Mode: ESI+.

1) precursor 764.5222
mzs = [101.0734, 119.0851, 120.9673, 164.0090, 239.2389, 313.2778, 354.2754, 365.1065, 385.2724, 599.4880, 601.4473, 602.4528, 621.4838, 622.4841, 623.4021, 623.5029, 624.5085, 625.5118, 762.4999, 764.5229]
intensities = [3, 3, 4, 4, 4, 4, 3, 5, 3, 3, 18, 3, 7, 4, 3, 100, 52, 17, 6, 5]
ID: Lipid: PE 38:6 (C43H74NO8P, [M+H]+). Retention time: 11.4 min.
Peak formulas, by exact mass: 764.5229: C43H75NO8P+ (precursor) | 239.2389: C16H31O+

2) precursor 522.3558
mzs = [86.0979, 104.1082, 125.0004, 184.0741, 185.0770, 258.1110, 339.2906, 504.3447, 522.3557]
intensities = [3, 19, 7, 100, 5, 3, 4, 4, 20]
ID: Fragments are those of a lysophosphatidylcholine. Mass fits LPC 18:1, C26H52NO7P, as [M+H]+. Retention time: 7.2 min.
Peak formulas, by exact mass: 522.3557: C26H53NO7P+ (precursor) | 504.3447: C26H51NO6P+ (loss of H2O) | 184.0741: C5H15NO4P+ | 125.0004: C2H6O4P+ | 104.1082: C5H14NO+

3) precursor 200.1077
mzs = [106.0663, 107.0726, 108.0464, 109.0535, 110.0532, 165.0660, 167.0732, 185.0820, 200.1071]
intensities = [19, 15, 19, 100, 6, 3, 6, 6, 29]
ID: Ion C13H14NO+, likely [M+H]+ of C13H13NO; structure open. Likely class: Benzene and substituted derivatives. Confidence 1.00. Retention time: 5.6 min.
Peak formulas, by exact mass: 200.1071: C13H14NO+ (precursor) | 109.0535: C6H7NO+• | 107.0726: C7H9N+• | 106.0663: C7H8N+ (loss of C6H6O)

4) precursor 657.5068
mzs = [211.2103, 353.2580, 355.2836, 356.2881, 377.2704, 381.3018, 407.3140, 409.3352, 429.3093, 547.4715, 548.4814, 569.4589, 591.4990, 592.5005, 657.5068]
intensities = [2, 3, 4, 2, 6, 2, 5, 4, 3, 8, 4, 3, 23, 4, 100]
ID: Ion C39H70NaO6+, likely [M+Na]+ of C39H70O6; structure open. Likely class: Glycerolipids. Confidence 0.93. Retention time: 12.6 min.
Peak formulas, by exact mass: 657.5068: C39H70NaO6+ (precursor) | 547.4715: C33H64NaO4+ | 409.3352: C25H45O4+ | 407.3140: C23H44NaO4+ | 355.2836: C19H40NaO4+

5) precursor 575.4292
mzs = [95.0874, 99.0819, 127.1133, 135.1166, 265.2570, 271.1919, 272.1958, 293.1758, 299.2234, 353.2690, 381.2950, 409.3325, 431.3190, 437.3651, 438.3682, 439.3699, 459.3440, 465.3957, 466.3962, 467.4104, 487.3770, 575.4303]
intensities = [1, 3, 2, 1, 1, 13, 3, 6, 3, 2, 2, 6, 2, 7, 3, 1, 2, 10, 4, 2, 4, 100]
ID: Ion C33H60NaO6+, likely [M+Na]+ of C33H60O6; structure open. Likely class: Glycerolipids. Confidence 0.96. Retention time: 11.3 min.
Peak formulas, by exact mass: 575.4303: C33H60NaO6+ (precursor) | 487.3770: C29H52NaO4+ (loss of C4H8O2) | 437.3651: C27H49O4+ | 299.2234: C17H31O4+ | 293.1758: C17H25O4+ | 271.1919: C15H27O4+ | 135.1166: C10H15+ | 127.1133: C8H15O+ | 99.0819: C6H11O+

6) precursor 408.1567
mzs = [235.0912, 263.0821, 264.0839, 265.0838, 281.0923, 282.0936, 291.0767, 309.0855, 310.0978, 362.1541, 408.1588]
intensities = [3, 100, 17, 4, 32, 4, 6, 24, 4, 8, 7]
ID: Ion C22H22N3O5+, likely [M+H]+ of C22H21N3O5; structure open. Confidence 0.94. Retention time: 5.6 min.
Possible structures for C22H21N3O5 [M+H]+ (probability): CC(C)C(NC(=O)c1cc2c([nH]c3ccccc32)c(-c2ccc(CO)o2)n1)C(=O)O (in silico) (0.23) | other (0.77)
Peak formulas, by exact mass: 408.1588: C22H22N3O5+ (precursor) | 291.0767: C17H11N2O3+ | 281.0923: C16H13N2O3+ | 263.0821: C16H11N2O2+

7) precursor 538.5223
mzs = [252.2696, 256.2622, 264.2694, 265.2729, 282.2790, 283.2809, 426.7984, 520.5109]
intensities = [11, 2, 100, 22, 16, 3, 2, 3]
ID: Head-group and chain ions give ceramide: Cer 18:1;O2/16:0, C34H67NO3, [M+H]+. Retention time: 11.4 min.
Peak formulas, by exact mass: 282.2790: C18H36NO+ | 264.2694: C18H34N+ | 252.2696: C17H34N+

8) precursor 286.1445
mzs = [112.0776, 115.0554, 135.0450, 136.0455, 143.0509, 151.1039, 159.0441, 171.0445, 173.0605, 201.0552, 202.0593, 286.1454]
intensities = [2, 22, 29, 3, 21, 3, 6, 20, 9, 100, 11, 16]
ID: Putatively Piperine (C17H19NO3, [M+H]+): O=C(C=CC=Cc1ccc2c(c1)OCO2)N1CCCCC1. (Alkaloids and derivatives). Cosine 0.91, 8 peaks. Retention time: 6.0 min.
Peak formulas, by exact mass: 286.1454: C17H20NO3+ (precursor) | 201.0552: C12H9O3+ (loss of C5H11N) | 173.0605: C11H9O2+ | 171.0445: C11H7O2+ | 159.0441: C10H7O2+ | 135.0450: C8H7O2+ | 115.0554: C9H7+

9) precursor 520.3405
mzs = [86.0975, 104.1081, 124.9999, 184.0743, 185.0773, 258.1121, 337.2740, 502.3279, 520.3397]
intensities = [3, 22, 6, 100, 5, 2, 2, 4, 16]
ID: Lipid: LPC 18:2 (C26H50NO7P, [M+H]+). Retention time: 6.8 min.
Peak formulas, by exact mass: 520.3397: C26H51NO7P+ (precursor) | 184.0743: C5H15NO4P+ | 124.9999: C2H6O4P+ | 104.1081: C5H14NO+

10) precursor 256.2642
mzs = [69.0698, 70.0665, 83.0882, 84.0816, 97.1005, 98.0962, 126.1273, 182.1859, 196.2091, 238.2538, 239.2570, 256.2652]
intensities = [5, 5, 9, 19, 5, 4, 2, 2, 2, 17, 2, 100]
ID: Ion C16H34NO+, likely [M+H]+ of C16H33NO; structure open. Confidence 0.98. Retention time: 9.2 min.
Peak formulas, by exact mass: 256.2652: C16H34NO+ (precursor) | 238.2538: C16H32N+ (loss of H2O) | 98.0962: C6H12N+ | 84.0816: C5H10N+ | 70.0665: C4H8N+ | 69.0698: C5H9+

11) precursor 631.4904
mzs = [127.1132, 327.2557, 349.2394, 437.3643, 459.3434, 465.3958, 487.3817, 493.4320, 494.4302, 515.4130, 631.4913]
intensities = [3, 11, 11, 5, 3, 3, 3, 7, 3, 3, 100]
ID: Tentative composition C37H68NaO6+. Retention time: 12.4 min.
Peak formulas, by exact mass: 631.4913: C37H68NaO6+ (precursor) | 349.2394: C21H33O4+ | 327.2557: C19H35O4+ | 127.1132: C8H15O+

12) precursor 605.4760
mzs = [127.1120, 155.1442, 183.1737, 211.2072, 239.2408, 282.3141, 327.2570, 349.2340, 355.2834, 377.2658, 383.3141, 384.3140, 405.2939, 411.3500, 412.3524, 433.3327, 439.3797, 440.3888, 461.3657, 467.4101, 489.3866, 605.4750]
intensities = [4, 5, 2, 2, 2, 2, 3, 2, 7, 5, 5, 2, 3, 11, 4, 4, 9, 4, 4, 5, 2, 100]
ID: Tentative composition C35H66NaO6+. Retention time: 12.3 min.
Peak formulas, by exact mass: 605.4750: C35H66NaO6+ (precursor) | 433.3327: C25H46NaO4+ | 411.3500: C25H47O4+ | 383.3141: C21H44NaO4+ | 355.2834: C19H40NaO4+ | 211.2072: C14H27O+ | 155.1442: C10H19O+ | 127.1120: C8H15O+

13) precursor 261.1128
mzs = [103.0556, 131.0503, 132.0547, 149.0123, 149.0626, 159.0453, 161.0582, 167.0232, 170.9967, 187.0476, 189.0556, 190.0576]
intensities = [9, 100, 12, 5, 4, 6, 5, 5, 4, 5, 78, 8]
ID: Ion formula C15H17O4+; adduct and structure open. Likely class: Coumarins and derivatives. Confidence 1.00. Retention time: 6.4 min.
Peak formulas, by exact mass: 189.0556: C11H9O3+ (loss of C4H8O) | 159.0453: C10H7O2+ | 131.0503: C9H7O+ | 103.0556: C8H7+

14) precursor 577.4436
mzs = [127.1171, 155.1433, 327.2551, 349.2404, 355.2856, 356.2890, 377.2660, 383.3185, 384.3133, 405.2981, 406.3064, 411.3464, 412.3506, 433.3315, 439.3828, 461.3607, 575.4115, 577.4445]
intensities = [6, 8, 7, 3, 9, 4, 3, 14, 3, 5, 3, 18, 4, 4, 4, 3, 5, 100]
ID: Ion C33H62NaO6+, likely [M+Na]+ of C33H62O6; structure open. Likely class: Glycerolipids. Confidence 0.99. Retention time: 11.7 min.
Peak formulas, by exact mass: 577.4445: C33H62NaO6+ (precursor) | 461.3607: C27H50NaO4+ | 439.3828: C27H51O4+ | 433.3315: C25H46NaO4+ | 411.3464: C23H48NaO4+ | 405.2981: C23H42NaO4+ | 383.3185: C23H43O4+ | 377.2660: C21H38NaO4+ | 327.2551: C19H35O4+ | 155.1433: C10H19O+

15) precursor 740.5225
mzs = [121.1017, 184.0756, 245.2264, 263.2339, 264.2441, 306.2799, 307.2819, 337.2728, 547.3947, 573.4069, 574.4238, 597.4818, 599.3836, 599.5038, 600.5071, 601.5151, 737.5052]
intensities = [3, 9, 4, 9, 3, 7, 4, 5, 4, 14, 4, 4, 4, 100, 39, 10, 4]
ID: Ion formula C41H75NO8P+; adduct and structure open. Likely class: Glycerophospholipids. Confidence 1.00. Retention time: 10.9 min.
Peak formulas, by exact mass: 599.5038: C39H67O4+ | 574.4238: C31H61NO6P+ | 547.3947: C33H56O4P+ | 306.2799: C20H36NO+ | 245.2264: C18H29+ | 184.0756: C12H10NO+

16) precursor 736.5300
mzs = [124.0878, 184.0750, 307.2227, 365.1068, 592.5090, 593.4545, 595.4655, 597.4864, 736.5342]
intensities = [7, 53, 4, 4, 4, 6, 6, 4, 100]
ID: Lipid: PC O-34:6 (C42H74NO7P, [M+H]+). Retention time: 10.0 min.
Peak formulas, by exact mass: 736.5342: C42H75NO7P+ (precursor) | 597.4864: C32H70O7P+ | 184.0750: C5H15NO4P+

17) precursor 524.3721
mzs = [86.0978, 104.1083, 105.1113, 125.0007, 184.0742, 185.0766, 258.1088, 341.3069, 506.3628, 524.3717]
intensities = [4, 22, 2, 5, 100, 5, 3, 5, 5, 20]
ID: lysophosphatidylcholine; LPC 18:0; C26H54NO7P; [M+H]+. Retention time: 7.7 min.
Peak formulas, by exact mass: 524.3717: C26H55NO7P+ (precursor) | 506.3628: C26H53NO6P+ (loss of H2O) | 341.3069: C21H41O3+ | 184.0742: C5H15NO4P+ | 125.0007: C2H6O4P+ | 104.1083: C5H14NO+

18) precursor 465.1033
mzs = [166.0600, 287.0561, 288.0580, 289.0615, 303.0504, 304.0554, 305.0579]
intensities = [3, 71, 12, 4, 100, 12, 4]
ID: Ion formula C21H21O12+; adduct and structure open. Likely class: Flavonoids. Confidence 1.00. Retention time: 3.8 min.
Peak formulas, by exact mass: 303.0504: C15H11O7+ | 287.0561: C15H11O6+

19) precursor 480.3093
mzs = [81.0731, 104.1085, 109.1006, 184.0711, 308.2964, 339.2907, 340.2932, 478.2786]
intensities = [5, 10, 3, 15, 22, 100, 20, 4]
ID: Ion formula C23H47NO7P+; adduct and structure open. Likely class: Glycerophospholipids. Confidence 1.00. Retention time: 7.2 min.
Peak formulas, by exact mass: 339.2907: C21H39O3+ | 308.2964: C20H38NO+ | 104.1085: C5H14NO+

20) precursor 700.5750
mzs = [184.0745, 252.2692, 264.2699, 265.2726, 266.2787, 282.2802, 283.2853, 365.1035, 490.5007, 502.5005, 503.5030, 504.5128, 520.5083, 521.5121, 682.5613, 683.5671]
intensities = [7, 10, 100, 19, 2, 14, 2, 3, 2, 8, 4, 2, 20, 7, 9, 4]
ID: HexCer 18:1;O2/16:0, C40H77NO8, [M+H]+; hexosylceramide by its class-specific fragments. Retention time: 10.4 min.
Peak formulas, by exact mass: 682.5613: C40H76NO7+ (loss of H2O) | 520.5083: C34H66NO2+ | 502.5005: C34H64NO+ | 282.2802: C18H36NO+ | 264.2699: C18H34N+ | 252.2692: C17H34N+

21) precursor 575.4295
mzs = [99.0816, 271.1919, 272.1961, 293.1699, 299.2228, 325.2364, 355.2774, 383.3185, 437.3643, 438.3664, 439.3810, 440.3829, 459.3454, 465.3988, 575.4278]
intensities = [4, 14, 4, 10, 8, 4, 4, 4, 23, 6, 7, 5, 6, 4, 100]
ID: Ion C33H60NaO6+, likely [M+Na]+ of C33H60O6; structure open. Likely class: Glycerolipids. Confidence 0.96. Retention time: 11.3 min.
Peak formulas, by exact mass: 575.4278: C33H60NaO6+ (precursor) | 465.3988: C29H53O4+ | 459.3454: C27H48NaO4+ | 439.3810: C27H51O4+ | 383.3185: C23H43O4+ | 325.2364: C17H34NaO4+ | 299.2228: C17H31O4+ | 271.1919: C15H27O4+ | 99.0816: C6H11O+

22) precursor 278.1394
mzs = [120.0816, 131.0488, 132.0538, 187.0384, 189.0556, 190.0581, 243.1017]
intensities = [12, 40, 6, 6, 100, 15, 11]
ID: Ion C15H20NO4+, likely [M+NH4]+ of C15H16O4; structure open. Likely class: Coumarins and derivatives. Confidence 0.99. Retention time: 5.6 min.
Possible structures for C15H16O4 [M+NH4]+ (probability): Isomeranzin, COc1ccc2ccc(=O)oc2c1CC(=O)C(C)C (0.14) | Meranzin, COc1ccc2ccc(=O)oc2c1CC1OC1(C)C (0.07) | other (0.79)
Peak formulas, by exact mass: 243.1017: C15H15O3+ (loss of H2O + NH3) | 189.0556: C11H9O3+ (loss of C4H11NO)

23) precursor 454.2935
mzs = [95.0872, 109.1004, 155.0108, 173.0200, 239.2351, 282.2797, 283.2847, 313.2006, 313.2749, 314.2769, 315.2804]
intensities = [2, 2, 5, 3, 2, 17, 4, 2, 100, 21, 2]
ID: Level 3: LPE 16:0 | C21H44NO7P | [M+H]+. Retention time: 7.0 min.
Peak formulas, by exact mass: 313.2749: C19H37O3+ | 282.2797: C18H36NO+ | 155.0108: C3H8O5P+

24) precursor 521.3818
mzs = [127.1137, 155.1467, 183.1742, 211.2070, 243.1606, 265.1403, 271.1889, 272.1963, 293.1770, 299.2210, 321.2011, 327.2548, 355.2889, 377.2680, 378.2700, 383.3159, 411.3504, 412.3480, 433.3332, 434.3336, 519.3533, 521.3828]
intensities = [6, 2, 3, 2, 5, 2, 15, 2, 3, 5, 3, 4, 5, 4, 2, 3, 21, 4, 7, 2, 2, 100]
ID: Ion C29H54NaO6+, likely [M+Na]+ of C29H54O6; structure open. Likely class: Glycerolipids. Confidence 0.98. Retention time: 10.8 min.
Peak formulas, by exact mass: 521.3828: C29H54NaO6+ (precursor) | 411.3504: C25H47O4+ | 377.2680: C21H38NaO4+ | 327.2548: C19H35O4+ | 299.2210: C15H32NaO4+ | 271.1889: C13H28NaO4+ | 243.1606: C13H23O4+ | 211.2070: C14H27O+ | 183.1742: C12H23O+

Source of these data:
Source given for the study: food metagenome
MS platform: maXis
Extract: ethanol-water
Material: food
Method: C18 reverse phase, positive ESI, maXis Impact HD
Project: GFOP - Food - Plate1-26;28
